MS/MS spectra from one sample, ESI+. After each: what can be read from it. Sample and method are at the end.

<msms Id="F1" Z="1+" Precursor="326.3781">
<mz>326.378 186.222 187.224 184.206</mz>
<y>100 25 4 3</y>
<assignment>"C22H48N+ precursor" "C12H28N+" "" "C12H26N+"</assignment>
</msms>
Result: [M]+ of C22H48N: Didecyl-dimethylammonium, CCCCCCCCCC[N+](C)(C)CCCCCCCCCC, or an isomer much like it. Likely class: Organonitrogen compounds. RT 497 s.
Possible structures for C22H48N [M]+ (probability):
Didecyl-dimethylammonium, CCCCCCCCCC[N+](C)(C)CCCCCCCCCC (0.96)
other (0.04)

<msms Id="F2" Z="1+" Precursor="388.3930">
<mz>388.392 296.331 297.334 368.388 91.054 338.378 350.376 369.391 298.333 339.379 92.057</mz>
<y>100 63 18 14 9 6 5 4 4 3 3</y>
<assignment>"C27H50N+ precursor" "C20H42N+ (loss of C7H8)" "" "" "C7H7+" "C23H48N+ (loss of C4H2)" "C24H48N+ (loss of C3H2)" "" "" "" ""</assignment>
</msms>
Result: [M]+ of C27H50N: N-Benzyldimethylstearyl ammonium, CCCCCCCCCCCCCCCCCC[N+](C)(C)Cc1ccccc1, or an isomer much like it. Likely class: Benzene and substituted derivatives. RT 555 s.
Possible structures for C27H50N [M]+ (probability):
N-Benzyldimethylstearyl ammonium, CCCCCCCCCCCCCCCCCC[N+](C)(C)Cc1ccccc1 (0.99)
other (0.01)

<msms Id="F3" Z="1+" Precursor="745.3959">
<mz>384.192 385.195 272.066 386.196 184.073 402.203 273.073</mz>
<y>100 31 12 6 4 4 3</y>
<assignment>"" "" "C16H11NNaO2+" "" "C10H11NNaO+" "" ""</assignment>
</msms>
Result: The ion is C48H54N2NaO4+. Likely class: Benzene and substituted derivatives. RT 573 s.

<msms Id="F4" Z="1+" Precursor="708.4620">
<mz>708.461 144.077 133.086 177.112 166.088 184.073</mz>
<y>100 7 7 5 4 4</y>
<assignment>"C39H67NO8P+ precursor" "" "" "" "C9H12NO2+" "C5H15NO4P+"</assignment>
</msms>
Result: Level 4: C39H67NO8P+. RT 641 s.

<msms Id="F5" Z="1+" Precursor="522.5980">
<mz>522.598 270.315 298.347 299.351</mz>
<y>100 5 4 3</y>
<assignment>"C36H76N+ precursor" "C18H40N+" "C20H44N+" ""</assignment>
</msms>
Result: The ion is C36H76N+. Likely class: Organonitrogen compounds. RT 818 s.

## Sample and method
Source given for the study: Homo sapiens
Acquired on: maXis
Sample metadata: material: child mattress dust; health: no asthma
Project: Mattress Dust
